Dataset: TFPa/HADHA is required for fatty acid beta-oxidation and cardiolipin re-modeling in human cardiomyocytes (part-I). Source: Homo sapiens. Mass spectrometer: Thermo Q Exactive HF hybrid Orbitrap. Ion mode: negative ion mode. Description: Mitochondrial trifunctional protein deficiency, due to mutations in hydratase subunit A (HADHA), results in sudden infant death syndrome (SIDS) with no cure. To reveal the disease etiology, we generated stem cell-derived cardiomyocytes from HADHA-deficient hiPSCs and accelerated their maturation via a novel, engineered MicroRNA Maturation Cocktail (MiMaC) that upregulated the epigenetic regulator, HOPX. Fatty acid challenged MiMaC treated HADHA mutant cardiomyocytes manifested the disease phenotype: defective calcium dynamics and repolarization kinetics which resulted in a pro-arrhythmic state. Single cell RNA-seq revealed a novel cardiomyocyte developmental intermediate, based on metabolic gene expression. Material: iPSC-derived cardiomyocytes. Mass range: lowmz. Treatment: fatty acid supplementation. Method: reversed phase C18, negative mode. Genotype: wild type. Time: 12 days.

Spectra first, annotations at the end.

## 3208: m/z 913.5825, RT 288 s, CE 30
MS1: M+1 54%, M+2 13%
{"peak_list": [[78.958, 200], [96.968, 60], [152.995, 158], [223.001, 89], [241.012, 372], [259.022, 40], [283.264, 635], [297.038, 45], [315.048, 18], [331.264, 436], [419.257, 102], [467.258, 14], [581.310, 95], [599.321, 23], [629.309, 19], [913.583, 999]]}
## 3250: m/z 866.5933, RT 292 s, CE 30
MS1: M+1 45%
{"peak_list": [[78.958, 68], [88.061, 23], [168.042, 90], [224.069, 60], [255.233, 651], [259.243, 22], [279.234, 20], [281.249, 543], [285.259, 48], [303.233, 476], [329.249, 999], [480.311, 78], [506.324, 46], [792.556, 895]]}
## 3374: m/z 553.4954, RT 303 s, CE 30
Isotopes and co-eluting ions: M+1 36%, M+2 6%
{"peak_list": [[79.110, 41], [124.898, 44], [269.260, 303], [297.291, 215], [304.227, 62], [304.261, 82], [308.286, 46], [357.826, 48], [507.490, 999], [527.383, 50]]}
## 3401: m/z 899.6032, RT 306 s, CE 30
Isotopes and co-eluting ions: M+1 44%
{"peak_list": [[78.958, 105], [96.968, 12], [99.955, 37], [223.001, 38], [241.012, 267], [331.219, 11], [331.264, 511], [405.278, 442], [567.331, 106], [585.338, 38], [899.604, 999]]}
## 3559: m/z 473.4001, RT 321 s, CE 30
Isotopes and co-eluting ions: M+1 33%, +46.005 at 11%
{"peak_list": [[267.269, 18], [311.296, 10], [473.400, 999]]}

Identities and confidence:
3208 (913.5825): Level 3: PI 18:0_22:4 | C49H87O13P | [M-H]-. Chain lengths come from the fragments; sn-positions and double-bond positions are open.
Annotated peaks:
- 223.001 C6H8O7P-
- 241.012 C6H10O8P-
- 259.022 C6H12O9P-
- 283.264 C18H35O2-
- 297.038 C9H14O9P-
- 331.264 C22H35O2-
- 419.257 C21H40O6P-
- 581.310 C27H50O11P-
- 913.583 C49H86O13P- precursor
3250 (866.5933): Lipid: PC 38:5 (C46H82NO8P, [M+CH3COO]-). Only the total of carbons and double bonds is known.
Annotated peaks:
- 168.042 C4H11NO4P-
- 224.069 C7H15NO5P-
- 255.233 C16H31O2-
- 281.249 C18H33O2-
- 285.259 C21H33-
- 303.233 C20H31O2-
- 329.249 C22H33O2-
- 480.311 C23H47NO7P-
- 506.324 C25H49NO7P-
- 792.556 C45H79NO8P-
3374 (553.4954): Ion formula C33H65N2O4-; adduct and structure open.
Annotated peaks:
- 269.260 C16H33N2O-
- 297.291 C18H37N2O-
- 507.490 C32H63N2O2-
3401 (899.6032): Ion formula C49H88O12P-; adduct and structure open. Class: Glycerophospholipids.
Annotated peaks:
- 223.001 C6H8O7P-
- 241.012 C6H10O8P-
- 331.264 C22H35O2-
- 405.278 C21H42O5P-
- 567.331 C27H52O10P-
- 899.604 C49H88O12P- precursor
3559 (473.4001): Ion C31H53O3-, likely [M-H]- of C31H54O3; structure open. Class: Fatty Acyls.
Annotated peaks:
- 267.269 C18H35O-
- 311.296 C20H39O2-
- 473.400 C31H53O3- precursor
Structure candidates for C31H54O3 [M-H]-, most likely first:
- 0.24 octadecyl 3-(3-tert-butyl-4-hydroxyphenyl)propanoate, CCCCCCCCCCCCCCCCCCOC(=O)CCc1ccc(O)c(C(C)(C)C)c1
- 0.03 CCCCCCCCCCCCCCCCCOC(=O)CCc1cc(C)c(O)c(C(C)(C)C)c1
- 0.03 octadecyl 3-(2-tert-butyl-4-hydroxyphenyl)propanoate, CCCCCCCCCCCCCCCCCCOC(=O)CCc1ccc(O)cc1C(C)(C)C
- 0.70 none of these
